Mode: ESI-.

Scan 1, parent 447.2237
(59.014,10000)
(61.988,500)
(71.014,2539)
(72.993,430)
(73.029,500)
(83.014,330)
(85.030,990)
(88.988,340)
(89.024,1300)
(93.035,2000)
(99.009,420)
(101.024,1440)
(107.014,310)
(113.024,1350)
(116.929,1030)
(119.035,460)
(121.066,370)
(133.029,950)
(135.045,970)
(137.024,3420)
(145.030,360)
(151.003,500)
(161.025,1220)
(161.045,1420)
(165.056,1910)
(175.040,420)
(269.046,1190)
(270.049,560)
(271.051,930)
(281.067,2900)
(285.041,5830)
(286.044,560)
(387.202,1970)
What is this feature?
The ion is C21H35O10-. (p = 0.99). CE 27.5.
Peaks: 59.014 = C2H3O2-; 71.014 = C3H3O2-; 72.993 = C2HO3-; 73.029 = C3H5O2-; 85.030 = C4H5O2-; 89.024 = C3H5O3-; 93.035 = C6H5O-; 99.009 = C4H3O3-; 101.024 = C4H5O3-; 113.024 = C5H5O3-; 119.035 = C4H7O4-; 133.029 = C8H5O2-; 135.045 = C8H7O2-; 137.024 = C7H5O3-; 161.025 = C9H5O3-; 161.045 = C6H9O5-; 165.056 = C9H9O3-; 175.040 = C10H7O3-

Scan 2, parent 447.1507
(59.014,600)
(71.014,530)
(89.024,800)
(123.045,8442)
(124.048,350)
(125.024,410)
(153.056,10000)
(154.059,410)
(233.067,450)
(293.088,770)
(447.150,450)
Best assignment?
Ion C19H27O12-, likely [M-H]- of C19H28O12; structure open. (p = 1.00). CE 27.5.
Peaks: 59.014 = C2H3O2-; 71.014 = C3H3O2-; 89.024 = C3H5O3-; 123.045 = C7H7O2-; 125.024 = C6H5O3-; 153.056 = C8H9O3-; 233.067 = C9H13O7-; 293.088 = C11H17O9-; 447.150 = C19H27O12- (precursor)
Ranked candidates for C19H28O12 [M-H]-: OCCc1ccc(OC2OC(COC3OCC(O)(CO)C3O)C(O)C(O)C2O)c(O)c1 (in silico), p=8%; OCCc1ccc(O)c(OC2OC(COC3OCC(O)(CO)C3O)C(O)C(O)C2O)c1, p=6%; something else, p=86%

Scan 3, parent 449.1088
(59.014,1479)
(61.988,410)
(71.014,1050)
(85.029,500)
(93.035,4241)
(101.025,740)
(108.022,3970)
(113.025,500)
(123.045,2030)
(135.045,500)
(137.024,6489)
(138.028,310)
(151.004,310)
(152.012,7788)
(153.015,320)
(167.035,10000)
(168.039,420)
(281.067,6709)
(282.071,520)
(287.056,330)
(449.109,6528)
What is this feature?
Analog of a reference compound (COc1cc(C(=O)O)ccc1OC1OC(COC(=O)c2ccc(O)c(O)c2)C(O)C(O)C1O); mass difference -15.9949, -O. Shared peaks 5, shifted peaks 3. Likely C21H22O11, observed as [M-H]-. Reads as one oxygen fewer (a deoxy form). The link is tentative. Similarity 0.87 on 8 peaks. CE 27.5.
Peaks: 71.014 = C3H3O2-; 93.035 = C6H5O-; 108.022 = C6H4O2-•; 123.045 = C7H7O2-; 137.024 = C7H5O3-; 152.012 = C7H4O4-•; 167.035 = C8H7O4-; 281.067 = C13H13O7-; 449.109 = C21H21O11- (precursor)

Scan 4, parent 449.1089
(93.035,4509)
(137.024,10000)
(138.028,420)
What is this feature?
Ion C21H21O11-, likely [M-H]- of C21H22O11; structure open. Class: Tannins. (p = 0.99). CE 27.5.
Peaks: 93.035 = C6H5O-; 137.024 = C7H5O3-

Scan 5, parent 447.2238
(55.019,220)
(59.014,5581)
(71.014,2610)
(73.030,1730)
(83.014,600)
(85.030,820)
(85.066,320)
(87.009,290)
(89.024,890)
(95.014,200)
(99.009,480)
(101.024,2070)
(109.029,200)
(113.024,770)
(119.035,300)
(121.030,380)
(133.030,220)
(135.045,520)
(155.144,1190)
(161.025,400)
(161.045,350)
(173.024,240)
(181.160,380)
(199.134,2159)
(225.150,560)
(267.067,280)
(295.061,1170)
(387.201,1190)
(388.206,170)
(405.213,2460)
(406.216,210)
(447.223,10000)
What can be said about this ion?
The ion is C21H35O10-. (p = 1.00). CE 27.5.
Peaks: 59.014 = C2H3O2-; 71.014 = C3H3O2-; 73.030 = C3H5O2-; 83.014 = C4H3O2-; 85.030 = C4H5O2-; 85.066 = C5H9O-; 87.009 = C3H3O3-; 89.024 = C3H5O3-; 99.009 = C4H3O3-; 101.024 = C4H5O3-; 113.024 = C5H5O3-; 119.035 = C4H7O4-; 121.030 = C7H5O2-; 135.045 = C8H7O2-; 155.144 = C10H19O-; 161.025 = C9H5O3-; 161.045 = C6H9O5-; 181.160 = C12H21O-; 199.134 = C11H19O3-; 225.150 = C13H21O3-; 447.223 = C21H35O10- (precursor)

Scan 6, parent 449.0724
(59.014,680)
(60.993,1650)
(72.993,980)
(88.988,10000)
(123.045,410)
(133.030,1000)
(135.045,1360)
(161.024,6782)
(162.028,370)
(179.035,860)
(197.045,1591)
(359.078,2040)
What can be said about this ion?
Ion C20H17O12-; neutral C20H18O12, RDBE 12; structure open. CE 27.5.
Peaks: 59.014 = C2H3O2-; 60.993 = CHO3-; 72.993 = C2HO3-; 88.988 = C2HO4-; 123.045 = C7H7O2-; 133.030 = C8H5O2-; 135.045 = C8H7O2-; 161.024 = C9H5O3-; 179.035 = C9H7O4-; 197.045 = C9H9O5-; 359.078 = C18H15O8- loss of C2H2O4

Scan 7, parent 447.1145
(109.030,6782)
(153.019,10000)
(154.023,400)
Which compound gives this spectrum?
Ion C18H23O13-, likely [M-H]- of C18H24O13; structure open. (p = 0.97). CE 27.5.
Peaks: 109.030 = C6H5O2-; 153.019 = C7H5O4-

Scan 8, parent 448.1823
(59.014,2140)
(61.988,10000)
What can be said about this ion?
Precursor ion composition C19H30NO11-; no structure assigned. CE 27.5.
Peaks: 59.014 = C2H3O2-

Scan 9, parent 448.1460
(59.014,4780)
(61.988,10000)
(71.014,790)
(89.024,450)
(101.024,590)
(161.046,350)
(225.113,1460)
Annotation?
Level 4: C18H26NO12-. CE 27.5.
Peaks: 59.014 = C2H3O2-; 71.014 = C3H3O2-; 89.024 = C3H5O3-; 101.024 = C4H5O3-; 225.113 = C12H17O4-

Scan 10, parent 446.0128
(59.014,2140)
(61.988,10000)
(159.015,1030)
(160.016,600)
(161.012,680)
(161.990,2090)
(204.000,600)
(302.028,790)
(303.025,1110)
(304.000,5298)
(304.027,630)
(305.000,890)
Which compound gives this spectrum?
No annotation. CE 27.5.

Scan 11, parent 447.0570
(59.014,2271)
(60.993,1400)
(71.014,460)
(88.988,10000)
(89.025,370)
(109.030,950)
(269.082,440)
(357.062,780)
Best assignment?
Ion C20H15O12-, likely [M-H]- of C20H16O12; structure open. (p = 0.74). CE 27.5.
Peaks: 59.014 = C2H3O2-; 60.993 = CHO3-; 71.014 = C3H3O2-; 88.988 = C2HO4-; 109.030 = C6H5O2-; 269.082 = C16H13O4-; 357.062 = C18H13O8- loss of C2H2O4

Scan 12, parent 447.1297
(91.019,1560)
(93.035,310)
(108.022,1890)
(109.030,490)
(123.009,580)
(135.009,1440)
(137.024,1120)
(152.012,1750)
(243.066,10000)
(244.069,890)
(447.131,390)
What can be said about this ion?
Ion C22H23O10-, likely [M-H]- of C22H24O10; structure open. (p = 0.99). CE 27.5.
Peaks: 108.022 = C6H4O2-•; 109.030 = C6H5O2-; 137.024 = C7H5O3-; 152.012 = C7H4O4-•; 243.066 = C14H11O4-; 447.131 = C22H23O10- (precursor)

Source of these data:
Study organism: Perilla frutescens
Instrument: Q Exactive
Title: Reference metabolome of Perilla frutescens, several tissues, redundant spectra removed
